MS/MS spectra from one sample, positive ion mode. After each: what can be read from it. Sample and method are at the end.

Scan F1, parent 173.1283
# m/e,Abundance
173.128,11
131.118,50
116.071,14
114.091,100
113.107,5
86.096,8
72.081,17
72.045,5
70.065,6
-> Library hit: N-(4-acetamidobutyl)acetamide; C8H16N2O2; [M+H]+; CC(=O)NCCCCNC(C)=O. Class: Organic acids and derivatives / Carboxylic acids and derivatives. Retention 29 s.
Peak assignments: 70.065 = C4H8N+ (loss of C4H9NO2) | 72.045 = C3H6NO+ (loss of C5H11NO) | 72.081 = C4H10N+ (loss of C4H7NO2) | 86.096 = C5H12N+ (loss of C3H5NO2) | 113.107 = C6H13N2+ (loss of C2H4O2) | 114.091 = C6H12NO+ (loss of C2H5NO) | 116.071 = C5H10NO2+ (loss of C3H7N) | 131.118 = C6H15N2O+ (loss of C2H2O) | 173.128 = C8H17N2O2+ (precursor)

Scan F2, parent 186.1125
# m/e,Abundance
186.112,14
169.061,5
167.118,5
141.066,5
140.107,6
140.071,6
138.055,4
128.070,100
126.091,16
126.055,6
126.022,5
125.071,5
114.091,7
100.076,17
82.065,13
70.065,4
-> Ion formula C9H16NO3+; adduct and structure open. Likely class: Carboxylic acids and derivatives. Retention 22 s.
Peak assignments: 70.065 = C4H8N+ (loss of C5H8O3) | 82.065 = C5H8N+ (loss of C4H8O3) | 100.076 = C5H10NO+ (loss of C4H6O2) | 114.091 = C6H12NO+ (loss of C3H4O2) | 126.055 = C6H8NO2+ (loss of C3H8O) | 126.091 = C7H12NO+ (loss of C2H4O2) | 128.070 = C6H10NO2+ (loss of C3H6O) | 138.055 = C7H8NO2+ (loss of C2H8O) | 140.071 = C7H10NO2+ (loss of C2H6O) | 140.107 = C8H14NO+ (loss of CH2O2) | 186.112 = C9H16NO3+ (precursor)

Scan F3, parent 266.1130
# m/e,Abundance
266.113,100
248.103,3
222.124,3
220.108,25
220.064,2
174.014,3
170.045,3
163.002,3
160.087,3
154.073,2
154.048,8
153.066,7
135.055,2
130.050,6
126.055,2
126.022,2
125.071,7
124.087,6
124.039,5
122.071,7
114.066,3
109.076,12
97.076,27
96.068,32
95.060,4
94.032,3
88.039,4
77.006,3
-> Ion C12H16N3O4+, likely [M+H]+ of C12H15N3O4; structure open. Likely class: Carboxylic acids and derivatives. Retention 24 s.
Peak assignments: 88.039 = C3H6NO2+ (loss of C9H10N2O2) | 95.060 = C5H7N2+ (loss of C7H9NO4) | 97.076 = C5H9N2+ (loss of C7H7NO4) | 109.076 = C6H9N2+ (loss of C6H7NO4) | 114.066 = C4H8N3O+ (loss of C8H8O3) | 122.071 = C6H8N3+ (loss of C6H8O4) | 124.039 = C6H6NO2+ (loss of C6H10N2O2) | 124.087 = C6H10N3+ (loss of C6H6O4) | 125.071 = C6H9N2O+ (loss of C6H7NO3) | 126.055 = C6H8NO2+ (loss of C6H8N2O2) | 130.050 = C5H8NO3+ (loss of C7H8N2O) | 135.055 = C7H7N2O+ (loss of C5H9NO3) | 153.066 = C7H9N2O2+ (loss of C5H7NO2) | 160.087 = C9H10N3+ (loss of C3H6O4) | 170.045 = C7H8NO4+ (loss of C5H8N2) | 220.108 = C11H14N3O2+ (loss of CH2O2) | 222.124 = C11H16N3O2+ (loss of CO2) | 248.103 = C12H14N3O3+ (loss of H2O) | 266.113 = C12H16N3O4+ (precursor)

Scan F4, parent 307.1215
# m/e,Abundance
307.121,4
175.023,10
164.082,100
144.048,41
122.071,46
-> Ion C14H19N4O2S+, likely [M]+ of C14H19N4O2S; structure open. Likely class: Diazines. Retention 25 s.
Candidates for C14H19N4O2S [M]+, with the chance of each: CC(=O)Nc1nc(C)ncc1C[n+]1csc(CCO)c1C (in silico) 20% | CC(=O)OCCc1sc[n+](Cc2cnc(C)nc2N)c1C 9% | CC(=O)Nc1ccc(C[n+]2csc(CCO)c2C)c(N)n1 3% | something else 68%
Peak assignments: 122.071 = C6H8N3+ (loss of C8H11NO2S) | 144.048 = C6H10NOS+ (loss of C8H9N3O) | 164.082 = C8H10N3O+ (loss of C6H9NOS) | 307.121 = C14H19N4O2S+ (precursor)

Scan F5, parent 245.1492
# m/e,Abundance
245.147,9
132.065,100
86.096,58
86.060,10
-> Ion formula C11H21N2O4+; adduct and structure open. Likely class: Carboxylic acids and derivatives. Retention 23 s.
Peak assignments: 86.060 = C4H8NO+ (loss of C7H13NO3) | 86.096 = C5H12N+ (loss of C6H9NO4) | 132.065 = C5H10NO3+ (loss of C6H11NO) | 245.147 = C11H21N2O4+ (precursor)

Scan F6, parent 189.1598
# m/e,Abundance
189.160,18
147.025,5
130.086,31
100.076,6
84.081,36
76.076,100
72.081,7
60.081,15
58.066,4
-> Ion formula C9H21N2O2+; adduct and structure open. Retention 15 s.
Peak assignments: 58.066 = C3H8N+ (loss of C6H13NO2) | 60.081 = C3H10N+ (loss of C6H11NO2) | 72.081 = C4H10N+ (loss of C5H11NO2) | 76.076 = C3H10NO+ (loss of C6H11NO) | 84.081 = C5H10N+ (loss of C4H11NO2) | 100.076 = C5H10NO+ (loss of C4H11NO) | 130.086 = C6H12NO2+ (loss of C3H9N) | 189.160 = C9H21N2O2+ (precursor)

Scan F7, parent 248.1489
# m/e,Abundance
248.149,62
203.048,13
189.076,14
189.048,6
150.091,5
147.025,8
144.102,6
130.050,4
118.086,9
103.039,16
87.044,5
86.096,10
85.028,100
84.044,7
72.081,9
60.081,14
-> acylcarnitine; CAR 4:0;O; C11H21NO5; [M+H]+. The places of the oxygens and of any double bond are not determined. Retention 22 s.
Peak assignments: 60.081 = C3H10N+ (loss of C8H12O5) | 72.081 = C4H10N+ (loss of C7H12O5) | 84.044 = C4H6NO+ (loss of C7H16O4) | 85.028 = C4H5O2+ (loss of C7H17NO3) | 86.096 = C5H12N+ (loss of C6H10O5) | 87.044 = C4H7O2+ (loss of C7H15NO3) | 103.039 = C4H7O3+ (loss of C7H15NO2) | 118.086 = C5H12NO2+ (loss of C6H10O3) | 130.050 = C5H8NO3+ (loss of C6H14O2) | 144.102 = C7H14NO2+ (loss of C4H8O3) | 150.091 = C9H12NO+ (loss of C2H10O4) | 189.076 = C8H13O5+ (loss of C3H9N) | 248.149 = C11H22NO5+ (precursor)

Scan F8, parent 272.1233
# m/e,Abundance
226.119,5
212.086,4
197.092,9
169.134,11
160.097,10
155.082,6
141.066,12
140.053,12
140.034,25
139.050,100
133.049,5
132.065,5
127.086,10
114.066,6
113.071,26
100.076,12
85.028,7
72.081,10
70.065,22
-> Ion formula C11H18N3O5+; adduct and structure open. Retention 27 s.
Peak assignments: 70.065 = C4H8N+ | 72.081 = C4H10N+ | 85.028 = C4H5O2+ (loss of C7H13N3O3) | 100.076 = C5H10NO+ (loss of C6H8N2O4) | 113.071 = C5H9N2O+ (loss of C6H9NO4) | 114.066 = C4H8N3O+ (loss of C7H10O4) | 127.086 = C6H11N2O+ (loss of C5H7NO4) | 132.065 = C5H10NO3+ (loss of C6H8N2O2) | 133.049 = C5H9O4+ (loss of C6H9N3O) | 139.050 = C6H7N2O2+ (loss of C5H11NO3) | 140.034 = C6H6NO3+ (loss of C5H12N2O2) | 141.066 = C6H9N2O2+ (loss of C5H9NO3) | 155.082 = C7H11N2O2+ (loss of C4H7NO3) | 160.097 = C7H14NO3+ (loss of C4H4N2O2) | 169.134 = C9H17N2O+ (loss of C2HNO4) | 197.092 = C9H13N2O3+ (loss of C2H5NO2) | 226.119 = C10H16N3O3+ (loss of CH2O2)

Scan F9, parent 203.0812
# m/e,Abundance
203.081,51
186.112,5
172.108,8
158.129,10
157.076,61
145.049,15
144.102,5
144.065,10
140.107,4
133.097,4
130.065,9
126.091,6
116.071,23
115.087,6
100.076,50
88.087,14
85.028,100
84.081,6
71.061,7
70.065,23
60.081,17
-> Ion formula C11H11N2O2+; adduct and structure open. Retention 24 s.
Peak assignments: 71.061 = C3H7N2+ (loss of C8H4O2) | 85.028 = C4H5O2+ (loss of C7H6N2) | 130.065 = C9H8N+ (loss of C2H3NO2) | 157.076 = C10H9N2+ (loss of CH2O2) | 203.081 = C11H11N2O2+ (precursor)

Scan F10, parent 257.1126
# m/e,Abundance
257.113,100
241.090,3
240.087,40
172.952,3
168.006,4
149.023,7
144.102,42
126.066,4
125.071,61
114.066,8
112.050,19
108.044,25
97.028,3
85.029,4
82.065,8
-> Ion C11H17N2O5+, likely [M+H]+ of C11H16N2O5; structure open. Retention 24 s.
Candidates for C11H16N2O5 [M+H]+, with the chance of each: 1-(beta-Ribofuranosyl)-1,4-dihydronicotinamide, NC(=O)C1=CN(C2OC(CO)C(O)C2O)C=CC1 45% | something else 55%
Peak assignments: 82.065 = C5H8N+ (loss of C6H9NO5) | 85.029 = C4H5O2+ (loss of C7H12N2O3) | 97.028 = C5H5O2+ (loss of C6H12N2O3) | 108.044 = C6H6NO+ (loss of C5H11NO4) | 125.071 = C6H9N2O+ (loss of C5H8O4) | 144.102 = C7H14NO2+ (loss of C4H3NO3) | 149.023 = C8H5O3+ (loss of C3H12N2O2) | 240.087 = C11H14NO5+ (loss of NH3) | 257.113 = C11H17N2O5+ (precursor)

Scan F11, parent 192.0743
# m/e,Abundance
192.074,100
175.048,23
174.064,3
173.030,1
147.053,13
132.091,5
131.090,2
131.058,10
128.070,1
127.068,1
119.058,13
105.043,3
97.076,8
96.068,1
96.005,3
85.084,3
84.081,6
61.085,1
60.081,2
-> [M+Na]+ of C7H11N3O2. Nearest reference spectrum 3-methylhistidine, OC(=O)C(N)Cc1cncn1C; the fit is partial, so an isomer is as likely. Belongs to Organic acids and derivatives / Carboxylic acids and derivatives. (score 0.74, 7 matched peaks). Retention 15 s.
Peak assignments: 97.076 = C5H9N2+ (loss of C2H2NNaO2) | 105.043 = C4H6N2Na+ (loss of C3H5NO2) | 119.058 = C5H8N2Na+ (loss of C2H3NO2) | 131.058 = C6H8N2Na+ (loss of CH3NO2) | 174.064 = C7H9N3NaO+ (loss of H2O) | 175.048 = C7H8N2NaO2+ (loss of NH3) | 192.074 = C7H11N3NaO2+ (precursor)

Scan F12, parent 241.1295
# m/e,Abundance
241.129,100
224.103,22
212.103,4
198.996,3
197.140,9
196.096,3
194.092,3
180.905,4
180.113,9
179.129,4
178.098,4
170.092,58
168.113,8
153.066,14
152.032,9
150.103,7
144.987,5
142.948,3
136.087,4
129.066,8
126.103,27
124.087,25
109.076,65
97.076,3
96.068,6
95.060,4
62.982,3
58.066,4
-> Anserine, C10H16N4O3, [M+H]+, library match (level 2). SMILES Cn1cncc1CC(NC(=O)CCN)C(=O)O Regioisomers cannot be ruled out by MS2. Compound class: Organic acids and derivatives / Peptidomimetics. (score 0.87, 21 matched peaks). Retention 16 s.
Peak assignments: 58.066 = C3H8N+ (loss of C7H9N3O3) | 95.060 = C5H7N2+ (loss of C5H10N2O3) | 97.076 = C5H9N2+ (loss of C5H8N2O3) | 109.076 = C6H9N2+ (loss of C4H8N2O3) | 124.087 = C6H10N3+ (loss of C4H7NO3) | 126.103 = C6H12N3+ (loss of C4H5NO3) | 136.087 = C7H10N3+ (loss of C3H7NO3) | 150.103 = C8H12N3+ (loss of C2H5NO3) | 153.066 = C7H9N2O2+ (loss of C3H8N2O) | 168.113 = C8H14N3O+ (loss of C2H3NO2) | 170.092 = C7H12N3O2+ (loss of C3H5NO) | 179.129 = C9H15N4+ (loss of CH2O3) | 180.113 = C9H14N3O+ (loss of CH3NO2) | 194.092 = C9H12N3O2+ (loss of CH5NO) | 197.140 = C9H17N4O+ (loss of CO2) | 212.103 = C9H14N3O3+ (loss of CH3N) | 224.103 = C10H14N3O3+ (loss of NH3) | 241.129 = C10H17N4O3+ (precursor)

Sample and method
Sample origin: Homo sapiens
Acquired on: Q Exactive
Study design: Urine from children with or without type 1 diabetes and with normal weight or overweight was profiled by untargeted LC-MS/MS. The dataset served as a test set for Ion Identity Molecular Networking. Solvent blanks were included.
Material: urine
Method: C18 RP-UHPLC, positive mode, Q Exactive
Dataset: IIN - Seed Urine Data
Tags: Urine, Diabetes, Human
Accession: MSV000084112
